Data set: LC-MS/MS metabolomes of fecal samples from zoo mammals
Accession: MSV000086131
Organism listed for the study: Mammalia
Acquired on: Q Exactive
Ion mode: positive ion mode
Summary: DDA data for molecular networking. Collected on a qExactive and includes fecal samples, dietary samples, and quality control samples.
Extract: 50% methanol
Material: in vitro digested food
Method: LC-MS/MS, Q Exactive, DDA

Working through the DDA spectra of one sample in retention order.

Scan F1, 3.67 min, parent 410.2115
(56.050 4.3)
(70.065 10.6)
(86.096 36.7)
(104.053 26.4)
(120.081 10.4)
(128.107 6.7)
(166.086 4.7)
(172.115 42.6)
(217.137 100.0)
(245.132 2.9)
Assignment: C20H32N3O4S+; most likely C20H31N3O4S as [M+H]+. No structure assigned. Likely class: Polypeptides.
Fragment ions: 56.050: C3H6N+; 70.065: C4H8N+; 86.096: C5H12N+; 104.053: C4H10NS+; 120.081: C8H10N+; 128.107: C7H14NO+; 166.086: C9H12NO2+; 172.115: C9H18NS+; 217.137: C10H21N2OS+
Possible structures for C20H31N3O4S [M+H]+ (probability): Met-Ile-Phe, CCC(C)C(NC(=O)C(N)CCSC)C(=O)NC(Cc1ccccc1)C(=O)O 0.45; Met-Leu-Phe acetate salt, CSCCC(N)C(=O)NC(CC(C)C)C(=O)NC(Cc1ccccc1)C(=O)O 0.20; none of these 0.35

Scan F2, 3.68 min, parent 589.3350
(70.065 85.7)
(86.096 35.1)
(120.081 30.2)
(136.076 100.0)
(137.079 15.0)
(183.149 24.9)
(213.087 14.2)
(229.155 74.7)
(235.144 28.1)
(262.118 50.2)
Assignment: Composition C29H45N6O7+; not identified further. This ion alone may not settle the call.
Fragment ions: 70.065: C4H8N+; 86.096: C5H12N+; 120.081: C8H10N+; 136.076: C8H10NO+; 183.149: C10H19N2O+; 213.087: C9H13N2O4+; 229.155: C11H21N2O3+; 235.144: C13H19N2O2+; 262.118: C13H16N3O3+

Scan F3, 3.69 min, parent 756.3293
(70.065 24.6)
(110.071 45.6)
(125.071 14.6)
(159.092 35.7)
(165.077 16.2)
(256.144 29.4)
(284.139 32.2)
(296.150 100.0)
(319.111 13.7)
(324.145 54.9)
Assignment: C38H46N9O6S+; most likely C38H45N9O6S as [M+H]+. No structure assigned. Likely class: Polypeptides.
Fragment ions: 70.065: C4H8N+; 110.071: C5H8N3+; 125.071: C6H9N2O+; 159.092: C10H11N2+; 165.077: C7H9N4O+
Possible structures for C38H45N9O6S [M+H]+ (probability): CSCCC(NC(=O)C(Cc1c[nH]c2ccccc12)NC(=O)C1CCCN1C(=O)C(Cc1c[nH]c2ccccc12)NC(=O)C(N)Cc1cnc[nH]1)C(=O)O (in silico) 0.13; CSCCC(NC(=O)C(Cc1c[nH]c2ccccc12)NC(=O)C1CCCN1C(=O)C(Cc1cnc[nH]1)NC(=O)C(N)Cc1c[nH]c2ccccc12)C(=O)O (in silico) 0.05; none of these 0.82

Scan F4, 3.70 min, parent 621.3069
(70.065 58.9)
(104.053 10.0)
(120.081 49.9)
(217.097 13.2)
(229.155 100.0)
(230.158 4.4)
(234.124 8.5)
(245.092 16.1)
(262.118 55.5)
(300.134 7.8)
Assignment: C29H45N6O7S+; most likely C29H44N6O7S as [M+H]+. No structure assigned.
Fragment ions: 70.065: C4H8N+; 104.053: C4H10NS+; 120.081: C8H10N+; 217.097: C12H13N2O2+; 229.155: C11H21N2O3+; 234.124: C12H16N3O2+; 262.118: C13H16N3O3+
Possible structures for C29H44N6O7S [M+H]+ (probability): CSCCC(NC(=O)C(CC(N)=O)NC(=O)C(N)Cc1ccccc1)C(=O)N1CCCC1C(=O)NC(CC(C)C)C(=O)O (in silico) 0.07; CCC(C)C(NC(=O)C1CCCN1C(=O)C(CCSC)NC(=O)C(CC(N)=O)NC(=O)C(N)Cc1ccccc1)C(=O)O (in silico) 0.03; none of these 0.90

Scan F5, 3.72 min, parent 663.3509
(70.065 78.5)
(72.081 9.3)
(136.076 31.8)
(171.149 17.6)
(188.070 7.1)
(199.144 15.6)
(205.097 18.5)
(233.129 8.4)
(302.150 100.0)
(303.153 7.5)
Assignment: Composition C35H47N6O7+; not identified further. Likely class: Polypeptides.
Fragment ions: 70.065: C4H8N+; 72.081: C4H10N+; 136.076: C8H10NO+; 171.149: C9H19N2O+; 188.070: C11H10NO2+; 199.144: C10H19N2O2+; 205.097: C11H13N2O2+; 233.129: C13H17N2O2+; 302.150: C16H20N3O3+

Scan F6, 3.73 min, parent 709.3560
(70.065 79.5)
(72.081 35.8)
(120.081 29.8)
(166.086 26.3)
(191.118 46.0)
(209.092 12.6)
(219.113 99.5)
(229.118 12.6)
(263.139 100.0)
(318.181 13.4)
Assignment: Composition C36H49N6O9+; not identified further.
Fragment ions: 70.065: C4H8N+; 72.081: C4H10N+; 120.081: C8H10N+; 166.086: C9H12NO2+; 191.118: C11H15N2O+; 209.092: C10H13N2O3+; 219.113: C12H15N2O2+; 229.118: C10H17N2O4+; 263.139: C14H19N2O3+; 318.181: C17H24N3O3+

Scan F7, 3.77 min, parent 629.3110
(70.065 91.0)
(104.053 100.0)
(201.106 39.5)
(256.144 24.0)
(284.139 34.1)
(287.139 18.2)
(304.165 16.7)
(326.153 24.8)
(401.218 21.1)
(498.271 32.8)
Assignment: C31H45N6O6S+; most likely C31H44N6O6S as [M+H]+. No structure assigned. Likely class: Polypeptides.
Fragment ions: 70.065: C4H8N+; 104.053: C4H10NS+; 201.106: C9H17N2OS+; 304.165: C16H22N3O3+; 498.271: C26H36N5O5+
Possible structures for C31H44N6O6S [M+H]+ (probability): CSCCC(N)C(=O)N1CCCC1C(=O)N1CCCC1C(=O)NC(Cc1c[nH]c2ccccc12)C(=O)NC(C(=O)O)C(C)C (in silico) 0.22; none of these 0.78

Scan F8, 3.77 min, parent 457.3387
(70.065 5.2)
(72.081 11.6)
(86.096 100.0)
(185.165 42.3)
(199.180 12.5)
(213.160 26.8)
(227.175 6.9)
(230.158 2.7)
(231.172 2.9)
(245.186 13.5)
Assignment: Composition C23H45N4O5+; not identified further.
Fragment ions: 70.065: C4H8N+; 72.081: C4H10N+; 86.096: C5H12N+; 185.165: C10H21N2O+; 199.180: C11H23N2O+; 213.160: C11H21N2O2+; 227.175: C12H23N2O2+; 245.186: C12H25N2O3+

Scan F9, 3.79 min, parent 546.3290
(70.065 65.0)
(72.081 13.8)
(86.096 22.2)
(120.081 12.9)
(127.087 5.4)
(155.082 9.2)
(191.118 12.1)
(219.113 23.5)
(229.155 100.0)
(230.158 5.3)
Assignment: Composition C28H44N5O6+; not identified further.
Fragment ions: 70.065: C4H8N+; 72.081: C4H10N+; 86.096: C5H12N+; 120.081: C8H10N+; 127.087: C6H11N2O+; 155.082: C7H11N2O2+; 191.118: C11H15N2O+; 219.113: C12H15N2O2+; 229.155: C11H21N2O3+

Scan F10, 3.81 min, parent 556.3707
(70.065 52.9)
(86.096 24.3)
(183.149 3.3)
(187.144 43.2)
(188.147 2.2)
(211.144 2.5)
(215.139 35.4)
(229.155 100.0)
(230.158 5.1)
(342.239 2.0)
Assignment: Composition C27H50N5O7+; not identified further. Likely class: Polypeptides.
Fragment ions: 70.065: C4H8N+; 86.096: C5H12N+; 187.144: C9H19N2O2+; 215.139: C10H19N2O3+; 229.155: C11H21N2O3+

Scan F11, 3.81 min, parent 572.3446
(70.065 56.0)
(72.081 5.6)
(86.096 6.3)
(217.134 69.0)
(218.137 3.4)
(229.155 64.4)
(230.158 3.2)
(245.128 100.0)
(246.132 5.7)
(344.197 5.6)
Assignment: C30H46N5O6+; most likely C30H45N5O6 as [M+H]+. No structure assigned.
Fragment ions: 70.065: C4H8N+; 72.081: C4H10N+; 86.096: C5H12N+; 217.134: C13H17N2O+; 229.155: C11H21N2O3+; 245.128: C14H17N2O2+; 344.197: C19H26N3O3+
Possible structures for C30H45N5O6 [M+H]+ (probability): CCC(C)C(NC(=O)C1CCCN1C(=O)C(NC(=O)C(Cc1ccccc1)NC(=O)C1CCCN1)C(C)C)C(=O)O (in silico) 0.15; none of these 0.85

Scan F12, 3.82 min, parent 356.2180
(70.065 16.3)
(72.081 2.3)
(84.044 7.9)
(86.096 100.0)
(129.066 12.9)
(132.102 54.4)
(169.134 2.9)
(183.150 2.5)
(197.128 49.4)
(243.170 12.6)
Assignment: Composition C17H30N3O5+; not identified further.
Fragment ions: 70.065: C4H8N+; 84.044: C4H6NO+; 86.096: C5H12N+; 129.066: C5H9N2O2+; 132.102: C6H14NO2+; 197.128: C10H17N2O2+; 243.170: C12H23N2O3+

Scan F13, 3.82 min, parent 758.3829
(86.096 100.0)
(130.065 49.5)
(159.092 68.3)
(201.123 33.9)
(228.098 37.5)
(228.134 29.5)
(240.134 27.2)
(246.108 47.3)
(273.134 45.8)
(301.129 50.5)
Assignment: C35H52N9O10+; most likely C35H51N9O10 as [M+H]+. No structure assigned. Likely class: Carboxylic acids and derivatives.
Fragment ions: 86.096: C5H12N+; 130.065: C9H8N+; 159.092: C10H11N2+; 201.123: C9H17N2O3+; 228.098: C9H14N3O4+; 228.134: C10H18N3O3+; 240.134: C11H18N3O3+; 246.108: C9H16N3O5+; 273.134: C14H17N4O2+; 301.129: C15H17N4O3+

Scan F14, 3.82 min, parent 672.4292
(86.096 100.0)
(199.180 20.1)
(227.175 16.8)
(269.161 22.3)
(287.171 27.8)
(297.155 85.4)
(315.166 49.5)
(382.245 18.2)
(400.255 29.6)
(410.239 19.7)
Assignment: C31H58N7O9+; most likely C31H57N7O9 as [M+H]+. No structure assigned. Likely class: Carboxylic acids and derivatives.
Fragment ions: 86.096: C5H12N+; 199.180: C11H23N2O+; 227.175: C12H23N2O2+; 269.161: C12H21N4O3+; 287.171: C12H23N4O4+; 297.155: C13H21N4O4+; 382.245: C18H32N5O4+

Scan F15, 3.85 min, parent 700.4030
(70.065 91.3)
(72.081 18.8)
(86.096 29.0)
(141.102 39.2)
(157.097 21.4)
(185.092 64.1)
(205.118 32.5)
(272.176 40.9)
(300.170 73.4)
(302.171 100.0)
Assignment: C35H54N7O8+; most likely C35H53N7O8 as [M+H]+. No structure assigned.
Fragment ions: 70.065: C4H8N+; 72.081: C4H10N+; 86.096: C5H12N+; 141.102: C7H13N2O+; 157.097: C7H13N2O2+; 185.092: C8H13N2O3+; 205.118: C8H17N2O4+; 272.176: C16H22N3O+; 300.170: C17H22N3O2+; 302.171: C13H24N3O5+

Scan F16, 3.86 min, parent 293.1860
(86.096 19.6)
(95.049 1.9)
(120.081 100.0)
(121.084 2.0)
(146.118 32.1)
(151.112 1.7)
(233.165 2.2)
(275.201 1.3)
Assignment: C16H25N2O3+; most likely C16H24N2O3 as [M+H]+. No structure assigned. Likely class: Carboxylic acids and derivatives.
Fragment ions: 86.096: C5H12N+; 120.081: C8H10N+; 146.118: C7H16NO2+
Possible structures for C16H24N2O3 [M+H]+ (probability): COC(=O)C(CC(C)C)NC(=O)C(N)Cc1ccccc1 0.46; COC(=O)C(Cc1ccccc1)NC(=O)C(N)CC(C)C 0.07; CCC(C)C(NC(=O)C(N)Cc1ccccc1)C(=O)OC (in silico) 0.03; none of these 0.44

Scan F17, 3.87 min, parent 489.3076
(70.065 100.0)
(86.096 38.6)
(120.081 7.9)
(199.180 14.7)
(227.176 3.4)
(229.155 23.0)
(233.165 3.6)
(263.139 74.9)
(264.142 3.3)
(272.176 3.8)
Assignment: C26H41N4O5+; most likely C26H40N4O5 as [M+H]+. No structure assigned. Likely class: Polypeptides.
Fragment ions: 70.065: C4H8N+; 86.096: C5H12N+; 120.081: C8H10N+; 199.180: C11H23N2O+; 229.155: C11H21N2O3+; 263.139: C14H19N2O3+

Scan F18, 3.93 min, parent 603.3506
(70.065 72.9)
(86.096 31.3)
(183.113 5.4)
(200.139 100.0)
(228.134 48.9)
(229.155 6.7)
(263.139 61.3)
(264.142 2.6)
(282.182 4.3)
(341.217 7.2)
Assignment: C30H47N6O7+; most likely C30H46N6O7 as [M+H]+. No structure assigned.
Fragment ions: 70.065: C4H8N+; 86.096: C5H12N+; 183.113: C9H15N2O2+; 200.139: C9H18N3O2+; 228.134: C10H18N3O3+; 229.155: C11H21N2O3+; 263.139: C14H19N2O3+; 282.182: C14H24N3O3+; 341.217: C16H29N4O4+
Possible structures for C30H46N6O7 [M+H]+ (probability): CCC(C)C(NC(=O)C(N)CC(N)=O)C(=O)NC(C(=O)N1CCCC1C(=O)NC(Cc1ccccc1)C(=O)O)C(C)CC (in silico) 0.11; none of these 0.89

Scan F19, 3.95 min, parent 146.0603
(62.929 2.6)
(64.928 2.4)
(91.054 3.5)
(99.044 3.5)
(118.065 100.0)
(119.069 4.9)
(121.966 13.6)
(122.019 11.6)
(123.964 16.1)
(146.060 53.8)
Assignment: Composition C9H8NO+; not identified further. Likely class: Indoles and derivatives.
Fragment ions: 118.065: C8H8N+ (CO lost); 146.060: C9H8NO+ (precursor)

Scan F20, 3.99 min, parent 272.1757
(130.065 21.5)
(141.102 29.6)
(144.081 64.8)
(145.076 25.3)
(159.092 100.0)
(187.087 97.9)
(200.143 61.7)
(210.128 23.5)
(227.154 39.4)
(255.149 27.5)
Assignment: Composition C16H22N3O+; not identified further.
Fragment ions: 130.065: C9H8N+; 141.102: C7H13N2O+; 144.081: C10H10N+; 145.076: C9H9N2+; 159.092: C10H11N2+; 187.087: C11H11N2O+ (C5H11N lost); 200.143: C14H18N+ (C2H4N2O lost); 210.128: C15H16N+ (CH6N2O lost); 227.154: C15H19N2+ (CH3NO lost); 255.149: C16H19N2O+ (NH3 lost)

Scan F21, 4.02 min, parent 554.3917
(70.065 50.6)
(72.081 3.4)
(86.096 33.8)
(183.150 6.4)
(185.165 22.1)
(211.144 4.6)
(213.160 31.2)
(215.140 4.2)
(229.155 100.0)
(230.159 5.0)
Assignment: Composition C28H52N5O6+; not identified further.
Fragment ions: 70.065: C4H8N+; 86.096: C5H12N+; 183.150: C10H19N2O+; 185.165: C10H21N2O+; 211.144: C11H19N2O2+; 213.160: C11H21N2O2+; 215.140: C10H19N2O3+; 229.155: C11H21N2O3+

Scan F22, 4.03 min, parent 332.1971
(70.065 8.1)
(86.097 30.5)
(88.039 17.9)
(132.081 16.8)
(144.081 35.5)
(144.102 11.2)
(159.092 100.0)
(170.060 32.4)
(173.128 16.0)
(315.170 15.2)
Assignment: Best ion formula, uncertain: C18H26N3O3+. Likely class: Carboxylic acids and derivatives.
Fragment ions: 70.065: C4H8N+; 86.097: C5H12N+; 88.039: C3H6NO2+; 132.081: C9H10N+; 144.081: C10H10N+; 144.102: C7H14NO2+; 159.092: C10H11N2+; 170.060: C11H8NO+; 173.128: C8H17N2O2+; 315.170: C18H23N2O3+ (NH3 lost)
Possible structures for C18H25N3O3 [M+H]+ (probability): COC(=O)C(CC(C)C)NC(=O)C(N)Cc1c[nH]c2ccccc12 0.09; CCC(C)C(NC(=O)C(N)Cc1c[nH]c2ccccc12)C(=O)OC (in silico) 0.04; none of these 0.87

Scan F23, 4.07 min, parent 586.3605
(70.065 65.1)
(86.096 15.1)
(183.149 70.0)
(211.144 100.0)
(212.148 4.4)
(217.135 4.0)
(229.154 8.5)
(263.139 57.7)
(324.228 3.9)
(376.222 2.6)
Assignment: C31H48N5O6+; most likely C31H47N5O6 as [M+H]+. No structure assigned.
Fragment ions: 70.065: C4H8N+; 86.096: C5H12N+; 183.149: C10H19N2O+; 211.144: C11H19N2O2+; 229.154: C11H21N2O3+; 263.139: C14H19N2O3+
Possible structures for C31H47N5O6 [M+H]+ (probability): CC(C)CC(N)C(=O)N1CCCC1C(=O)NC(CC(C)C)C(=O)N1CCCC1C(=O)NC(Cc1ccccc1)C(=O)O 0.27; CCC(C)C(NC(=O)C1CCCN1C(=O)C(N)CC(C)C)C(=O)N1CCCC1C(=O)NC(Cc1ccccc1)C(=O)O (in silico) 0.06; CCC(C)C(N)C(=O)N1CCCC1C(=O)NC(CC(C)C)C(=O)N1CCCC1C(=O)NC(Cc1ccccc1)C(=O)O (in silico) 0.03; none of these 0.64

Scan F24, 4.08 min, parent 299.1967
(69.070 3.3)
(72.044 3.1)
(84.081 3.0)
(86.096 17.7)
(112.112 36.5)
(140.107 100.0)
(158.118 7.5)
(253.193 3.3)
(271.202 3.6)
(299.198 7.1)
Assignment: Composition C15H27N2O4+; not identified further. Likely class: Carboxylic acids and derivatives.
Fragment ions: 86.096: C5H12N+; 112.112: C7H14N+; 140.107: C8H14NO+; 158.118: C8H16NO2+; 299.198: C15H27N2O4+ (precursor)

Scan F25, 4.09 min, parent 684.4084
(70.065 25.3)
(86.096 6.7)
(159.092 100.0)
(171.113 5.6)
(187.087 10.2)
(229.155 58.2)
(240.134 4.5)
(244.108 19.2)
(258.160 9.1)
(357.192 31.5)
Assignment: C35H54N7O7+; most likely C35H53N7O7 as [M+H]+. No structure assigned. Likely class: Polypeptides.
Fragment ions: 70.065: C4H8N+; 86.096: C5H12N+; 159.092: C10H11N2+; 171.113: C8H15N2O2+; 187.087: C11H11N2O+; 229.155: C11H21N2O3+; 240.134: C11H18N3O3+; 244.108: C13H14N3O2+; 258.160: C15H20N3O+

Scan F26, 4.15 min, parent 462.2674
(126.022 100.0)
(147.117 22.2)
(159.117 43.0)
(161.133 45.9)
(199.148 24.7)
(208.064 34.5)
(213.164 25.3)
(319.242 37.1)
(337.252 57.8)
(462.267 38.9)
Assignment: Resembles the [M+H-2H2O]+ spectrum of taurohyocholic acid (CC(CCC(=O)NCCS(=O)(=O)O)C1CCC2C3C(O)C(O)C4CC(O)CCC4(C)C3CCC12C, m/z 480.2778); the precursor differs by -H2O. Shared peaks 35, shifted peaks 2. Ion formula C26H40NO4S+. The formula is firmer than the structure.
Fragment ions: 126.022: C2H8NO3S+; 147.117: C11H15+; 159.117: C12H15+; 161.133: C12H17+; 199.148: C15H19+; 208.064: C7H14NO4S+; 213.164: C16H21+; 319.242: C24H31+; 337.252: C24H33O+; 462.267: C26H40NO4S+ (precursor)

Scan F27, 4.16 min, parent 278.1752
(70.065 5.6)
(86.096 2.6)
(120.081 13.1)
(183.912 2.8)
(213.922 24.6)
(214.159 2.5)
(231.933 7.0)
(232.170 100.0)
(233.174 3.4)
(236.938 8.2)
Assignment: C16H24NO3+; most likely C16H23NO3 as [M+H]+. No structure assigned. Likely class: Carboxylic acids and derivatives.
Fragment ions: 70.065: C4H8N+; 120.081: C8H10N+; 232.170: C15H22NO+ (CH2O2 lost)

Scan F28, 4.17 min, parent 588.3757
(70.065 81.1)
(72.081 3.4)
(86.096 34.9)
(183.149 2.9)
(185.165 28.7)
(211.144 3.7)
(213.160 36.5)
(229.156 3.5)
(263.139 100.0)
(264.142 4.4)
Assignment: Composition C31H50N5O6+; not identified further. Likely class: Polypeptides.
Fragment ions: 70.065: C4H8N+; 86.096: C5H12N+; 185.165: C10H21N2O+; 213.160: C11H21N2O2+; 263.139: C14H19N2O3+

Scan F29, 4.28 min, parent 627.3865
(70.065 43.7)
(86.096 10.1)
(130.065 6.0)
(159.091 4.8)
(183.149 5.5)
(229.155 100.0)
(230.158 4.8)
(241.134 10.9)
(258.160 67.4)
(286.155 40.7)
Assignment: C33H51N6O6+; most likely C33H50N6O6 as [M+H]+. No structure assigned. Likely class: Polypeptides.
Fragment ions: 70.065: C4H8N+; 86.096: C5H12N+; 130.065: C9H8N+; 159.091: C10H11N2+; 183.149: C10H19N2O+; 229.155: C11H21N2O3+; 241.134: C15H17N2O+; 258.160: C15H20N3O+; 286.155: C16H20N3O2+

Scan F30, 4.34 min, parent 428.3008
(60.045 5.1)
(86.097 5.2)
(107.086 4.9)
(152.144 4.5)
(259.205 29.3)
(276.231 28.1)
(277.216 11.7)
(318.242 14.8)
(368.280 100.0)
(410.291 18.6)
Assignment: Composition C23H42NO6+; not identified further.
Fragment ions: 60.045: C2H6NO+; 86.097: C5H12N+; 107.086: C8H11+; 152.144: C10H18N+; 276.231: C18H30NO+; 277.216: C18H29O2+; 318.242: C20H32NO2+; 368.280: C21H38NO4+ (C2H4O2 lost); 410.291: C23H40NO5+ (H2O lost)

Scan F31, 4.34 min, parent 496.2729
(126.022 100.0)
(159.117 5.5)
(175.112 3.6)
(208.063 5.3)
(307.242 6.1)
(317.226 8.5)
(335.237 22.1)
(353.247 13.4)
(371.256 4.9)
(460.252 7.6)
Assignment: C26H42NO6S+; most likely C26H41NO6S as [M+H]+. No structure assigned.
Fragment ions: 126.022: C2H8NO3S+; 159.117: C12H15+; 208.063: C7H14NO4S+; 307.242: C23H31+; 317.226: C24H29+; 335.237: C24H31O+; 353.247: C24H33O2+; 460.252: C26H38NO4S+ (2 H2O lost)

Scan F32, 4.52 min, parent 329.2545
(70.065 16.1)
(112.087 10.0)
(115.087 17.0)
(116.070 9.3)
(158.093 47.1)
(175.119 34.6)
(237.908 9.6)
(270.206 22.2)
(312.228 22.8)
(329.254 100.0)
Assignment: Level 3: C16H32N4O3 | [M+H]+ | C10:0 N-Acyl Arginine or isomer | C(=O)(O)C(CCCN=C(N)N)NC(=O)CCCCCCCCC.
Fragment ions: 70.065: C4H8N+; 112.087: C5H10N3+; 115.087: C5H11N2O+; 116.070: C5H10NO2+; 158.093: C6H12N3O2+; 175.119: C6H15N4O2+; 270.206: C15H28NO3+ (CH5N3 lost); 312.228: C16H30N3O3+ (NH3 lost); 329.254: C16H33N4O3+ (precursor)

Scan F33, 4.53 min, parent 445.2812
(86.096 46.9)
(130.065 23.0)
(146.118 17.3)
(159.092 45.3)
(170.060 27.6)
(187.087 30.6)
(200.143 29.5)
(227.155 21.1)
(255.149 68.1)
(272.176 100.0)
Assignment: C24H37N4O4+; most likely C24H36N4O4 as [M+H]+. No structure assigned.
Fragment ions: 86.096: C5H12N+; 130.065: C9H8N+; 146.118: C7H16NO2+; 159.092: C10H11N2+; 170.060: C11H8NO+; 187.087: C11H11N2O+; 200.143: C14H18N+; 227.155: C15H19N2+; 255.149: C16H19N2O+; 272.176: C16H22N3O+

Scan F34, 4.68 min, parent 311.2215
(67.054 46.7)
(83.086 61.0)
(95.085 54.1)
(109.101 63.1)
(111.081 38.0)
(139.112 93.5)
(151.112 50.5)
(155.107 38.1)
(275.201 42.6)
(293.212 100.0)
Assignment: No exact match. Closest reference: FA 18:3;O ([M+H]+ 295.2268), shifted by +15.9949 (+O). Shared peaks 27, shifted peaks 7. Ion C18H31O4+, neutral C18H30O4. Treat the relationship as a lead only.
Fragment ions: 67.054: C5H7+; 83.086: C6H11+; 95.085: C7H11+; 109.101: C8H13+; 111.081: C7H11O+; 139.112: C9H15O+; 151.112: C10H15O+; 275.201: C18H27O2+ (2 H2O lost); 293.212: C18H29O3+ (H2O lost)

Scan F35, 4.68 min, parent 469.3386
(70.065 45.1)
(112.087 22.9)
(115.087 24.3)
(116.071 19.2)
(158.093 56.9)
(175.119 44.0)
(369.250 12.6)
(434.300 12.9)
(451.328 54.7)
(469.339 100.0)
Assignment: C24H45N4O5+; most likely C24H44N4O5 as [M+H]+. No structure assigned. Likely class: Carboxylic acids and derivatives.
Fragment ions: 70.065: C4H8N+; 112.087: C5H10N3+; 115.087: C5H11N2O+; 116.071: C5H10NO2+; 158.093: C6H12N3O2+; 175.119: C6H15N4O2+; 369.250: C18H33N4O4+; 434.300: C24H40N3O4+ (H2O + NH3 lost); 451.328: C24H43N4O4+ (H2O lost); 469.339: C24H45N4O5+ (precursor)

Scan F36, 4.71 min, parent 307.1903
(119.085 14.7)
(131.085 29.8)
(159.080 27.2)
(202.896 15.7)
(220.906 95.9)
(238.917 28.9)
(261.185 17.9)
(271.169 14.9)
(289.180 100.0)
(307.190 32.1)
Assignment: Composition C18H27O4+; not identified further.
Fragment ions: 119.085: C9H11+; 131.085: C10H11+; 159.080: C11H11O+; 261.185: C17H25O2+ (CH2O2 lost); 271.169: C18H23O2+ (2 H2O lost); 289.180: C18H25O3+ (H2O lost); 307.190: C18H27O4+ (precursor)

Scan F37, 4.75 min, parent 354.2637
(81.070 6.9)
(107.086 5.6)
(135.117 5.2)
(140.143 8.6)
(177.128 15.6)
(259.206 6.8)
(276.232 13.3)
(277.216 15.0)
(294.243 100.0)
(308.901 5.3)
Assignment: Composition C20H36NO4+; not identified further.
Fragment ions: 81.070: C6H9+; 107.086: C8H11+; 135.117: C10H15+; 140.143: C9H18N+; 177.128: C12H17O+; 259.206: C18H27O+ (C2H9NO3 lost); 276.232: C18H30NO+ (C2H6O3 lost); 277.216: C18H29O2+ (C2H7NO2 lost); 294.243: C18H32NO2+ (C2H4O2 lost)

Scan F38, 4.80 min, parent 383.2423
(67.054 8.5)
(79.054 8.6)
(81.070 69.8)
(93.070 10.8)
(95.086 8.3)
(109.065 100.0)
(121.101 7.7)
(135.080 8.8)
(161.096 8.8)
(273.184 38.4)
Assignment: Composition C21H35O6+; not identified further.
Fragment ions: 67.054: C5H7+; 79.054: C6H7+; 81.070: C6H9+; 93.070: C7H9+; 95.086: C7H11+; 109.065: C7H9O+; 121.101: C9H13+; 135.080: C9H11O+; 161.096: C11H13O+; 273.184: C18H25O2+
